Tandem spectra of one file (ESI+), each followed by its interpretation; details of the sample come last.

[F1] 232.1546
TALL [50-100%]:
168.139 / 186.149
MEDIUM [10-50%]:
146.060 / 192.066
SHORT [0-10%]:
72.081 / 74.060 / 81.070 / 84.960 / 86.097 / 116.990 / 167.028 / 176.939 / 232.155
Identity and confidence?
The ion is C11H22NO4+. RT 141 s.
Peak assignments: 81.070: C6H9+ | 86.097: C5H12N+ | 168.139: C10H18NO+ loss of CH2O2 + H2O | 186.149: C10H20NO2+ loss of CH2O2 | 232.155: C11H22NO4+ precursor

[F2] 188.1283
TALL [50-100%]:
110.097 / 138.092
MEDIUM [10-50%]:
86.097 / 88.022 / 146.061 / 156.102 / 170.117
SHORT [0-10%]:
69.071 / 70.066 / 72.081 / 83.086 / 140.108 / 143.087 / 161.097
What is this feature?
C9H18NO3+; most likely C9H17NO3 as [M+H]+. No structure assigned. RT 135 s.
Peak assignments: 69.071: C5H9+ | 70.066: C4H8N+ | 72.081: C4H10N+ | 83.086: C6H11+ | 86.097: C5H12N+ | 110.097: C7H12N+ loss of C2H6O3 | 138.092: C8H12NO+ loss of CH6O2 | 140.108: C8H14NO+ loss of CH4O2 | 156.102: C8H14NO2+ loss of CH4O | 170.117: C9H16NO2+ loss of H2O

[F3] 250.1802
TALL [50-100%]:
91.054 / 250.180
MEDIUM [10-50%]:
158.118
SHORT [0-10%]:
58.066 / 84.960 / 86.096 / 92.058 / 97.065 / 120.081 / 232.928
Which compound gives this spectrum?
C15H24NO2+; most likely C15H24NO2 as [M]+. No structure assigned. Class: Benzene and substituted derivatives. RT 134 s.
Peak assignments: 58.066: C3H8N+ | 91.054: C7H7+ | 158.118: C8H16NO2+ loss of C7H8 | 250.180: C15H24NO2+ precursor
Chance of each structure for C15H24NO2 [M]+: C[N+](C)(CCCCCC(=O)O)Cc1ccccc1 (in silico), p=23% | other, p=77%

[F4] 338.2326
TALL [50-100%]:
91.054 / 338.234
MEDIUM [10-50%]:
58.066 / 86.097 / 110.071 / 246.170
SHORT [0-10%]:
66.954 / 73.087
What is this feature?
The ion is C19H32NO4+. Class: Benzene and substituted derivatives. RT 133 s.
Peak assignments: 58.066: C3H8N+ | 86.097: C5H12N+ | 91.054: C7H7+ | 246.170: C12H24NO4+ loss of C7H8 | 338.234: C19H32NO4+ precursor

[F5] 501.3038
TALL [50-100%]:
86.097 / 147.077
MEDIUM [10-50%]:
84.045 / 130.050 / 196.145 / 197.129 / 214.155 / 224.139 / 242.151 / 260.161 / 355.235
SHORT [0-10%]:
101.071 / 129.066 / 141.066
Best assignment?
C22H41N6O7+; most likely C22H40N6O7 as [M+H]+. No structure assigned. Class: Polypeptides. RT 136 s.
Peak assignments: 84.045: C4H6NO+ | 86.097: C5H12N+ | 101.071: C4H9N2O+ | 129.066: C5H9N2O2+ | 130.050: C5H8NO3+ | 141.066: C6H9N2O2+ | 147.077: C5H11N2O3+ | 196.145: C10H18N3O+ | 197.129: C10H17N2O2+ | 214.155: C10H20N3O2+ | 224.139: C11H18N3O2+ | 242.151: C11H20N3O3+ | 260.161: C11H22N3O4+ | 355.235: C17H31N4O4+
Chance of each structure for C22H40N6O7 [M+H]+: CC(C)CC(NC(=O)C(N)CCC(N)=O)C(=O)NC(CC(C)C)C(=O)NC(CCC(N)=O)C(=O)O (in silico), p=11% | CCC(C)C(NC(=O)C(N)CCC(N)=O)C(=O)NC(CC(C)C)C(=O)NC(CCC(N)=O)C(=O)O (in silico), p=4% | other, p=85%

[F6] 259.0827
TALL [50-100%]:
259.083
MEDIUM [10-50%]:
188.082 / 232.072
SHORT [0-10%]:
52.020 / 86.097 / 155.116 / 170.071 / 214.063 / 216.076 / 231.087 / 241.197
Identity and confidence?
C12H11N4O3+; most likely C12H10N4O3 as [M+H]+. No structure assigned. Class: Pteridines and derivatives. RT 142 s.
Peak assignments: 170.071: C10H8N3+ loss of C2H3NO3 | 188.082: C10H10N3O+ loss of C2HNO2 | 216.076: C11H10N3O2+ loss of HNCO | 231.087: C11H11N4O2+ loss of CO | 232.072: C11H10N3O3+ loss of HCN | 259.083: C12H11N4O3+ precursor
Chance of each structure for C12H10N4O3 [M+H]+: 8-methoxy-7-methyl-1H-benzo[g]pteridine-2,4-dione, COc1cc2nc3[nH]c(=O)[nH]c(=O)c3nc2cc1C, p=10% | 11-hydroxylumichrome, Cc1cc2nc3[nH]c(=O)[nH]c(=O)c3nc2cc1CO, p=7% | other, p=83%

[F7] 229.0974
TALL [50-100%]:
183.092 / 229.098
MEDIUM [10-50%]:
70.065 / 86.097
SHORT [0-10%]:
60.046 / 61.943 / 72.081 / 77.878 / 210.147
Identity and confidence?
Tentative composition C13H13N2O2+. RT 138 s.
Peak assignments: 70.065: C4H8N+ | 183.092: C12H11N2+ loss of CH2O2 | 229.098: C13H13N2O2+ precursor
Chance of each structure for C13H12N2O2 [M+H]+: CC1=NC(C(=O)O)Cc2c1[nH]c1ccccc21, p=32% | other, p=68%

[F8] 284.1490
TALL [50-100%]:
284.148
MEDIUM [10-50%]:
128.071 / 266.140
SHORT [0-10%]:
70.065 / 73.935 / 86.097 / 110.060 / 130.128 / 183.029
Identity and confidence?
Tentative composition C14H22NO5+. RT 141 s.
Peak assignments: 70.065: C4H8N+ | 86.097: C5H12N+ | 110.060: C6H8NO+ | 128.071: C6H10NO2+ | 183.029: C8H7O5+ | 266.140: C14H20NO4+ loss of H2O | 284.148: C14H22NO5+ precursor

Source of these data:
Source: Rattus norvegicus
Mass spectrometer: Q Exactive
Preparation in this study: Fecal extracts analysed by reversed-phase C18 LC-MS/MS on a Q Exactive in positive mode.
Sample metadata: material: feces; treatment: prebiotic diet; setting: chronic disruption of rhythms
Study: ONR Primary - Rat - fecal
MassIVE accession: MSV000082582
